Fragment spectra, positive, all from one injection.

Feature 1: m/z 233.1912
67.055 | 272 (C5H7+ (C11H18O lost)); 81.071 | 255 (C6H9+ (C10H16O lost)); 93.071 | 178 (C7H9+ (C9H16O lost)); 95.050 | 148 (C6H7O+ (C10H18 lost)); 95.086 | 299 (C7H11+ (C9H14O lost)); 107.086 | 162 (C8H11+ (C8H14O lost)); 109.102 | 268 (C8H13+ (C8H12O lost)); 119.086 | 143 (C9H11+ (C7H14O lost)); 121.102 | 254 (C9H13+ (C7H12O lost)); 133.101 | 211 (C10H13+ (C6H12O lost)); 135.117 | 221 (C10H15+ (C6H10O lost)); 151.112 | 157 (C10H15O+ (C6H10 lost)); 215.179 | 257; 233.190 | 1000 (C16H25O+ (precursor))
Interpretation: Ion formula C16H25O+; adduct and structure open. Estimated probability 1.00. Eluted at 35.9 min.

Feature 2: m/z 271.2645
55.055 | 85 (C4H7+); 57.071 | 483 (C4H9+); 69.071 | 178 (C5H9+); 71.086 | 267 (C5H11+); 73.066 | 75 (C4H9O+ (C13H26O lost)); 81.071 | 79 (C6H9+ (C11H26O2 lost)); 83.086 | 162 (C6H11+ (C11H24O2 lost)); 85.102 | 143 (C6H13+ (C11H22O2 lost)); 95.086 | 76 (C7H11+ (C10H24O2 lost)); 97.102 | 141 (C7H13+ (C10H22O2 lost)); 103.076 | 389 (C5H11O2+ (C12H24 lost)); 117.092 | 231 (C6H13O2+ (C11H22 lost)); 135.117 | 82 (C10H15+ (C7H20O2 lost)); 271.263 | 1000 (C17H35O2+ (precursor))
Interpretation: Likely formula C17H34O2 ([M+H]+, ion C17H35O2+). Estimated probability 0.99. Eluted at 35.9 min.
Structure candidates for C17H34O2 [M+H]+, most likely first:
- Methyl hexadecanoate, CCCCCCCCCCCCCCCC(=O)OC (0.38)
- none of these (0.62)

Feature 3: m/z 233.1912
67.055 | 208 (C5H7+ (C11H18O lost)); 81.071 | 297 (C6H9+ (C10H16O lost)); 93.071 | 198 (C7H9+ (C9H16O lost)); 95.050 | 171 (C6H7O+ (C10H18 lost)); 95.086 | 348 (C7H11+ (C9H14O lost)); 107.086 | 195 (C8H11+ (C8H14O lost)); 109.102 | 255 (C8H13+ (C8H12O lost)); 119.086 | 158 (C9H11+ (C7H14O lost)); 121.102 | 292 (C9H13+ (C7H12O lost)); 133.101 | 202 (C10H13+ (C6H12O lost)); 135.117 | 237 (C10H15+ (C6H10O lost)); 151.112 | 196 (C10H15O+ (C6H10 lost)); 215.180 | 334 (C16H23+ (H2O lost)); 233.190 | 1000 (C16H25O+ (precursor))
Interpretation: Ion formula C16H25O+; adduct and structure open. Estimated probability 1.00. Eluted at 35.9 min.

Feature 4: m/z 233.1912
67.055 | 257 (C5H7+ (C11H18O lost)); 81.071 | 287 (C6H9+ (C10H16O lost)); 93.071 | 151 (C7H9+ (C9H16O lost)); 95.086 | 293 (C7H11+ (C9H14O lost)); 107.086 | 161 (C8H11+ (C8H14O lost)); 109.102 | 314 (C8H13+ (C8H12O lost)); 119.086 | 153 (C9H11+ (C7H14O lost)); 121.101 | 314 (C9H13+ (C7H12O lost)); 133.101 | 204 (C10H13+ (C6H12O lost)); 135.117 | 239 (C10H15+ (C6H10O lost)); 147.117 | 173 (C11H15+ (C5H10O lost)); 151.112 | 173; 215.180 | 273; 233.190 | 1000 (C16H25O+ (precursor))
Interpretation: Ion formula C16H25O+; adduct and structure open. Estimated probability 1.00. Eluted at 36.0 min.

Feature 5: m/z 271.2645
55.055 | 99 (C4H7+); 57.071 | 514 (C4H9+); 69.071 | 174 (C5H9+); 71.087 | 315 (C5H11+); 81.071 | 82 (C6H9+ (C11H26O2 lost)); 83.086 | 180 (C6H11+ (C11H24O2 lost)); 85.102 | 152 (C6H13+ (C11H22O2 lost)); 95.086 | 86 (C7H11+ (C10H24O2 lost)); 97.065 | 74 (C6H9O+ (C11H26O lost)); 97.102 | 157 (C7H13+ (C10H22O2 lost)); 103.076 | 420 (C5H11O2+ (C12H24 lost)); 117.091 | 256 (C6H13O2+ (C11H22 lost)); 131.107 | 68 (C7H15O2+ (C10H20 lost)); 271.263 | 1000 (C17H35O2+ (precursor))
Interpretation: Likely formula C17H34O2 ([M+H]+, ion C17H35O2+). Estimated probability 0.99. Eluted at 36.0 min.
Structure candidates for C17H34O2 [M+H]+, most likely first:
- Methyl hexadecanoate, CCCCCCCCCCCCCCCC(=O)OC (0.38)
- none of these (0.62)

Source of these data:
Organism or sample type: Streptomyces coelicolor
MS platform: Diones UltiMate 3000
Preparation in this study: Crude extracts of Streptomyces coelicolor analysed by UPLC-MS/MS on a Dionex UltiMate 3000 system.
Title: Streptomyces data August 2019
